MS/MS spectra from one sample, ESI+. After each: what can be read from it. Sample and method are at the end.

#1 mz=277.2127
67.0530/29.3[C5H7+] 79.0534/52.9[C6H7+] 81.0695/100.0[C6H9+] 91.0528/40.2[C7H7+] 93.0692/63.6[C7H9+] 95.0844/96.7[C7H11+] 105.0695/29.2[C8H9+] 107.0840/51.0[C8H11+] 109.1006/33.8[C8H13+] 121.0995/41.6[C9H13+] 131.0840/19.0[C10H11+] 135.1164/40.1[C10H15+] 145.0980/19.8 147.1158/29.6[C11H15+]
ID: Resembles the [M+H-H2O]+ spectrum of FA 17:2;O (m/z 265.2162); the precursor differs by +C. 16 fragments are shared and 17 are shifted. Ion formula C18H29O2+. Treat the relationship as a lead only. RT 6.7 min.

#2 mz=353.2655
81.0694/18.2[C6H9+] 93.0697/29.3[C7H9+] 95.0840/18.8[C7H11+] 107.0853/24.4[C8H11+] 109.1010/13.5[C8H13+] 121.0991/20.3[C9H13+] 131.0836/13.9[C10H11+] 133.1005/13.5[C10H13+] 137.0936/15.7[C9H13O+] 149.1309/19.0[C11H17+] 173.1289/20.4 209.1512/21.6[C13H21O2+] 261.2161/21.5 307.2593/100.0[C20H35O2+]
ID: C21H37O4+; most likely C21H36O4 as [M+H]+. No structure assigned. RT 6.2 min.

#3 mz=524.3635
86.0959/3.1 104.1059/19.3[C5H14NO+] 109.0999/2.3 123.0390/3.6 177.0868/2.9 181.0780/2.3 184.0704/100.0[C5H15NO4P+] 185.0749/7.6 193.0823/2.6 209.0766/3.4 267.1187/2.3 341.2979/4.0 506.3566/4.9[C26H53NO6P+] 524.3624/17.7[precursor]
ID: The ion is C26H55NO7P+. Likely class: Glycerophospholipids. RT 7.3 min.

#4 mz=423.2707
95.0851/20.4[C7H11+] 133.0996/22.0[C10H13+] 135.1153/21.2[C10H15+] 145.0996/32.6[C11H13+] 147.1157/24.7[C11H15+] 159.1149/24.5[C12H15+] 199.1456/19.1[C15H19+] 323.2339/34.6 341.2444/74.8[C23H33O2+] 342.2462/24.6 351.2293/37.7[C24H31O2+] 369.2396/21.7[C24H33O3+] 405.2593/100.0[C24H37O5+] 406.2633/26.0
ID: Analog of 12-Ketolithocholic acid (CC(CCC(=O)O)C1CCC2C3CCC4CC(O)CCC4(C)C3CC(=O)C12C); mass difference +31.9898, +O2. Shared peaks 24, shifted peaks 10. That gives C24H38O6 ([M+H]+). The scaffold is a hypothesis. RT 5.2 min.

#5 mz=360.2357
93.0691/22.1[C7H9+] 95.0852/42.3[C7H11+] 109.0993/41.9[C8H13+] 112.1109/75.0[C7H14N+] 130.1219/63.1[C7H16NO+] 137.0954/26.6[C9H13O+] 154.1217/47.6[C9H16NO+] 170.1162/39.0[C9H16NO2+] 172.1312/100.0[C9H18NO2+] 190.1428/42.7[C9H20NO3+] 264.1948/37.9[C16H26NO2+] 282.2043/32.1[C16H28NO3+] 324.2130/54.7[C18H30NO4+] 342.2235/27.2[C18H32NO5+]
ID: C18H34NO6+; most likely C18H33NO6 as [M+H]+. No structure assigned. RT 4.5 min.

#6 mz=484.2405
152.0688/8.5[C8H10NO2+] 166.0845/10.9[C9H12NO2+] 180.1010/11.9[C10H14NO2+] 182.0800/9.5[C9H12NO3+] 271.1410/7.3[C16H19N2O2+] 295.1631/9.8[C15H23N2O4+] 299.1385/6.4[C17H19N2O3+] 331.1631/38.4[C18H23N2O4+] 332.1663/8.0 358.1499/8.6 359.1575/100.0[C19H23N2O5+] 360.1612/25.3 371.2550/6.8 465.3294/10.1
ID: The ion is C26H34N3O6+. Likely class: Tetrapyrroles and derivatives. RT 4.6 min.

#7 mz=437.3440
95.0852/11.1[C7H11+] 107.0827/8.5[C3H11N2O2+] 109.1005/6.8[C8H13+] 115.0858/6.5[C5H11N2O+] 116.0698/6.8[C5H10NO2+] 123.0785/7.0 123.1153/6.7[C9H15+] 158.0902/28.7[C6H12N3O2+] 175.1180/21.5[C6H15N4O2+] 268.2595/13.1[C17H34NO+] 299.2556/100.0[C18H35O3+] 300.2574/16.7 378.2929/12.3 437.3430/79.5[precursor]
ID: C24H45N4O3+; most likely C24H44N4O3 as [M+H]+. No structure assigned. Likely class: Carboxylic acids and derivatives. RT 6.2 min.

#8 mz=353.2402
177.1387/2.1 271.0941/4.9 273.2290/2.9[C18H29N2+] 281.0796/3.4 289.2263/8.9[C18H29N2O+] 290.2305/2.1 307.2361/2.6 313.1052/9.4 317.2208/26.9[C19H29N2O2+] 318.2240/5.6 335.2311/73.1[C19H31N2O3+] 336.2333/14.5 337.2368/2.3 353.2414/100.0[precursor]
ID: C19H33N2O4+; most likely C19H32N2O4 as [M+H]+. No structure assigned. Likely class: Fatty Acyls. RT 4.0 min.

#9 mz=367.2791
69.0701/9.1[C5H9+] 93.0711/9.9[C7H9+] 119.0850/8.8[C9H11+] 123.0416/8.3[C7H7O2+] 137.0950/8.3[C9H13O+] 195.1338/11.1 237.1810/15.0[C15H25O2+] 251.1954/9.2 265.2127/10.5[C17H29O2+] 293.2819/8.6[C20H37O+] 321.2745/100.0[C21H37O2+] 322.2785/15.6 349.2679/40.7[C22H37O3+] 350.2714/8.4
ID: C22H39O4+; most likely C22H38O4 as [M+H]+. No structure assigned. RT 7.0 min.

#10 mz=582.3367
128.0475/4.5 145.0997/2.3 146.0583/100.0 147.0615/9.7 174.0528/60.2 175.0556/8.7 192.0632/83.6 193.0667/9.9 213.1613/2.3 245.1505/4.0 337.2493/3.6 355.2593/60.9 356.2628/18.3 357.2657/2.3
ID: Unknown. RT 6.2 min.

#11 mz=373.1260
137.0588/100.0[C8H9O2+] 138.0621/10.8 177.0545/5.8[C10H9O3+] 191.0689/19.0[C11H11O3+] 203.0688/12.4[C12H11O3+] 219.0639/31.7[C12H11O4+] 225.0886/5.5[C15H13O2+] 253.0847/8.7[C16H13O3+] 267.0992/5.5[C17H15O3+] 285.1108/16.3[C17H17O4+] 295.0957/10.5[C18H15O4+] 309.1108/6.3[C19H17O4+] 327.1209/32.2[C19H19O5+] 337.1060/6.8[C20H17O5+]
ID: C20H21O7+; most likely C20H20O7 as [M+H]+. No structure assigned. RT 3.9 min.

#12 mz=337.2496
107.0845/26.8[C8H11+] 119.0848/38.5[C9H11+] 133.1002/33.5[C10H13+] 143.0836/26.3[C11H11+] 145.0988/40.9[C11H13+] 147.1150/29.4[C11H15+] 159.1155/67.0[C12H15+] 169.0996/24.0[C13H13+] 171.1153/47.2[C13H15+] 173.1318/41.4[C13H17+] 187.1461/24.6[C14H19+] 199.1472/29.4[C15H19+] 319.2401/48.2[C24H31+] 337.2488/100.0[precursor]
ID: Tentative composition C24H33O+. Possibly formed in the source. RT 5.0 min.

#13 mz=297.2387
79.0543/26.7[C6H7+] 81.0696/63.2[C6H9+] 93.0695/34.5[C7H9+] 95.0850/59.3[C7H11+] 97.1007/26.0[C7H13+] 99.0782/28.1[C6H11O+] 105.0695/53.4[C8H9+] 107.0840/67.5[C8H11+] 109.1001/55.1[C8H13+] 119.0844/26.4[C9H11+] 121.0990/30.2[C9H13+] 135.1145/42.1[C10H15+] 147.1145/100.0[C11H15+] 183.1359/41.3
ID: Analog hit: FA 18:3;O | [M+H]+ | delta +2.0157 | +H2. 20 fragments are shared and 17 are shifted. So [M+H]+ of C18H32O3. The scaffold is a hypothesis. RT 7.1 min.

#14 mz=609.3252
86.0963/10.6[C5H12N+] 120.0795/20.4[C8H10N+] 213.1575/15.0[C11H21N2O2+] 299.1395/17.5 343.1628/13.7 344.1681/11.7[C16H26NO7+] 359.1575/100.0 360.1624/33.2 466.2307/89.3 467.2361/47.4[C28H35O6+] 468.2443/32.3[C26H34N3O5+] 485.2476/20.3[C28H37O7+] 591.3137/22.8[C33H43N4O6+] 592.3176/12.6
ID: C33H45N4O7+; most likely C33H44N4O7 as [M+H]+. No structure assigned. Likely class: Tetrapyrroles and derivatives. RT 4.1 min.

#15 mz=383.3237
72.0807/14.3[C4H10N+] 81.0697/5.6[C6H9+] 93.0695/5.9[C7H9+] 95.0852/7.7[C7H11+] 109.1005/5.3[C8H13+] 121.1005/4.8[C9H13+] 133.0997/5.5[C10H13+] 147.1141/4.7[C11H15+] 161.1313/4.2[C12H17+] 330.2759/6.2[C22H36NO+] 348.2869/100.0[C22H38NO2+] 349.2896/21.1 365.3129/44.6[C22H41N2O2+] 366.3169/9.6
ID: C22H43N2O3+; most likely C22H42N2O3 as [M+H]+. No structure assigned. RT 5.0 min.

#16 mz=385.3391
95.0843/17.9[C7H11+] 107.0854/14.7[C8H11+] 119.0844/20.0[C9H11+] 121.1009/23.3[C9H13+] 123.0801/18.3[C8H11O+] 133.0986/17.4[C10H13+] 135.1153/25.8[C10H15+] 159.1164/26.3[C12H15+] 175.1103/16.7[C12H15O+] 350.3045/100.0[C22H40NO2+] 351.3044/28.8 353.2432/17.7 367.3300/48.5[C22H43N2O2+] 368.3302/14.5
ID: Tentative composition C22H45N2O3+. RT 5.3 min.

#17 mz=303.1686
93.0693/5.3[C7H9+] 96.0811/3.8 105.0683/5.0[C8H9+] 119.0833/4.3[C9H11+] 120.0795/13.7[C8H10N+] 121.0903/13.8 124.0747/24.5[C7H10NO+] 135.1146/4.0 138.0918/11.0[C8H12NO+] 145.0977/4.5[C6H13N2O2+] 180.1007/100.0[C10H14NO2+] 181.1025/8.7 191.1041/4.6[C12H15O2+] 242.0262/5.0
ID: The ion is C17H23N2O3+. RT 3.6 min.

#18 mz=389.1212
121.0634/18.5[C8H9O+] 137.0587/19.1[C8H9O2+] 149.0588/76.6[C9H9O2+] 150.0628/17.5 161.0592/60.1[C10H9O2+] 163.0368/20.5[C9H7O3+] 181.0487/24.5[C9H9O4+] 283.0946/17.6[C17H15O4+] 311.0882/100.0[C18H15O5+] 312.0941/23.3 328.0905/24.6 342.1702/20.0 371.1109/71.8[C20H19O7+] 372.1167/15.6
ID: C20H21O8+; most likely C20H20O8 as [M+H]+. No structure assigned. RT 4.2 min.

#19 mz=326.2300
81.0703/13.6[C6H9+] 86.0963/100.0[C5H12N+] 91.0539/17.9[C7H7+] 93.0695/36.0[C7H9+] 105.0695/14.8[C8H9+] 107.0852/28.2[C8H11+] 131.0840/18.2[C10H11+] 132.1007/45.0[C6H14NO2+] 133.1002/51.6[C10H13+] 135.1155/24.5[C10H15+] 149.1308/22.6[C11H17+] 151.1098/19.1[C10H15O+] 159.1150/24.0 177.1252/21.6[C12H17O+]
ID: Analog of JA-L-Ile (CCC=CCC1C(=O)CCC1CC(=O)NC(C(=O)O)C(C)CC); mass difference +2.0157, +H2. 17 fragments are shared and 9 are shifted. So [M+H]+ of C18H31NO4. The link is tentative. RT 4.9 min.

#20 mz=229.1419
79.0538/23.9[C6H7+] 81.0703/57.5[C6H9+] 91.0536/48.3[C7H7+] 93.0703/32.0[C7H9+] 105.0693/54.4[C8H9+] 109.0623/24.3[C7H9O+] 119.0849/64.2[C9H11+] 121.1013/36.0[C9H13+] 129.0685/38.3[C10H9+] 131.0851/27.0[C10H11+] 147.1162/100.0[C11H15+] 149.0958/20.7[C10H13O+] 157.1008/39.3[C12H13+] 175.1103/42.2[C12H15O+]
ID: C12H21O4+; most likely C12H20O4 as [M+H]+. No structure assigned. RT 3.8 min.

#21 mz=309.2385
81.0690/57.7[C6H9+] 93.0690/82.7[C7H9+] 95.0847/89.7[C7H11+] 105.0684/49.3[C8H9+] 107.0844/82.0[C8H11+] 109.1000/38.3[C8H13+] 121.0991/43.7[C9H13+] 133.0998/45.2[C10H13+] 135.1146/61.7[C10H15+] 151.1090/77.3[C10H15O+] 161.1300/44.2[C12H17+] 179.1407/100.0[C12H19O+] 211.1658/61.1[C13H23O2+] 225.1822/48.0[C14H25O2+]
ID: The ion is C19H33O3+. RT 7.6 min.

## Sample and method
Organism or sample type: Mus musculus
Instrument: maXis
Preparation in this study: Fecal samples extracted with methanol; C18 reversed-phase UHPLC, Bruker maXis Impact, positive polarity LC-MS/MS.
Material: feces
Extract: methanol
Method: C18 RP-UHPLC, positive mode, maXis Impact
Data set: SEED Mouse Fecal
Accession: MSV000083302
